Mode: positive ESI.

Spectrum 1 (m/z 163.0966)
163.097 86 C8H11N4+ (precursor)
146.070 3
140.081 12
136.086 39 C7H10N3+ loss of HCN
123.078 24 C6H9N3+•
122.071 100 C6H8N3+ loss of C2H3N
121.075 4 C7H9N2+ loss of CH2N2
121.063 1
120.055 4
107.060 1
105.044 1
98.071 1
97.075 11 C5H9N2+ loss of C3H2N2
95.060 12 C5H7N2+ loss of C3H4N2
83.060 2
82.052 24
81.044 28 C4H5N2+ loss of C4H6N2
79.029 2
Result: Ion formula C8H11N4+; adduct and structure open. (p = 1.00). Retention time: 11.8 min.

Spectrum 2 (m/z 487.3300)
487.327 7 C30H48O3P+ (precursor)
431.269 36 C26H40O3P+ loss of C4H8
431.043 1
375.206 100 C22H32O3P+
319.144 49 C18H24O3P+
263.081 27 C14H16O3P+
257.155 1
250.206 1
233.090 2
135.116 1
123.116 1
109.100 1
Result: Likely formula C30H47O3P ([M+H]+, ion C30H48O3P+). Class: Benzene and substituted derivatives. (p = 0.98). Retention time: 11.9 min.
Possible structures for C30H47O3P [M+H]+ (probability): CCP(=O)(Oc1ccc(C(C)(C)C)cc1C(C)(C)C)Oc1ccc(C(C)(C)C)cc1C(C)(C)C (in silico): 8% | bis(2,4-ditert-butyl-6-methylphenyl) hydrogen phosphite, Cc1cc(C(C)(C)C)cc(C(C)(C)C)c1OP(O)Oc1c(C)cc(C(C)(C)C)cc1C(C)(C)C: 6% | bis(2,4-ditert-butylphenyl) ethyl phosphite, CCOP(Oc1ccc(C(C)(C)C)cc1C(C)(C)C)Oc1ccc(C(C)(C)C)cc1C(C)(C)C: 4% | bis(2,6-ditert-butyl-4-methylphenyl) hydrogen phosphite, Cc1cc(C(C)(C)C)c(OP(O)Oc2c(C(C)(C)C)cc(C)cc2C(C)(C)C)c(C(C)(C)C)c1: 4% | other: 78%

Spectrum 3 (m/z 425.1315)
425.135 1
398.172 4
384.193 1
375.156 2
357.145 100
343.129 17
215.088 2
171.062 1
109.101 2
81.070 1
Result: Not annotated. Retention time: 12.1 min.

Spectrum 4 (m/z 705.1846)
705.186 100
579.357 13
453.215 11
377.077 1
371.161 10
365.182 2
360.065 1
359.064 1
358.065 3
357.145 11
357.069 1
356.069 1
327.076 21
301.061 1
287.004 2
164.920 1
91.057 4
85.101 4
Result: No confident match or formula. Retention time: 12.3 min.

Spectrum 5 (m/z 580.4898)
539.324 16
517.458 83 C34H61O3+ loss of CH5NO2
365.203 11
311.183 20 C17H27O5+
293.173 37 C17H25O4+
275.162 100 C17H23O3+
257.152 30 C17H21O2+
247.168 48 C16H23O2+
233.116 9 C14H17O3+
229.157 68 C16H21O+
219.100 13 C13H15O3+
215.142 17 C15H19O+
201.162 30 C15H21+
191.105 27 C12H15O2+
163.111 8 C11H15O+
159.116 8 C12H15+
149.095 49 C10H13O+
107.085 10 C8H11+
Result: Likely formula C35H62O5 ([M+NH4]+, ion C35H66NO5+). (p = 0.98). Retention time: 12.4 min.

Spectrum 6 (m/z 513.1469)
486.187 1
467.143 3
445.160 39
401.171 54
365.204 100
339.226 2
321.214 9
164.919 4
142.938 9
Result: No annotation. Retention time: 12.5 min.

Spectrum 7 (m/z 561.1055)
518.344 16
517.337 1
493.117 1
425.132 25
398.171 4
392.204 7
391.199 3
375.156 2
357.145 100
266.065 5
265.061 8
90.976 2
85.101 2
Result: No confident match or formula. Retention time: 12.6 min.

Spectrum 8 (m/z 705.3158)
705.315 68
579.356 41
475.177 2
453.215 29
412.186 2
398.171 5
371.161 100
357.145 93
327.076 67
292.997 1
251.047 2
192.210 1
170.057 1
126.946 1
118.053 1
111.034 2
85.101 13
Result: Not annotated. Retention time: 12.7 min.

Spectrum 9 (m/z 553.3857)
553.393 45
501.046 2
437.720 3
357.145 6
313.179 100 C15H30NaO3S+
313.142 5 C14H26NaO4S+
241.094 2
234.817 2
130.891 2
80.948 4
Result: Likely formula C30H58O5S ([M+Na]+, ion C30H58NaO5S+). Class: Carboxylic acids and derivatives. Another ion of the same compound would help confirm this. (p = 0.92). Retention time: 12.9 min.

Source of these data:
Source given for the study: environmental samples
Mass spectrometer: Q Exactive
Preparation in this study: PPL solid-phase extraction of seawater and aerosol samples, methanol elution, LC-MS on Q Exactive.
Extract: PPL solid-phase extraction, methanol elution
Time: bloom 2B
Data set: IIN - MART2018 Sea Spray Aerosol
Accession: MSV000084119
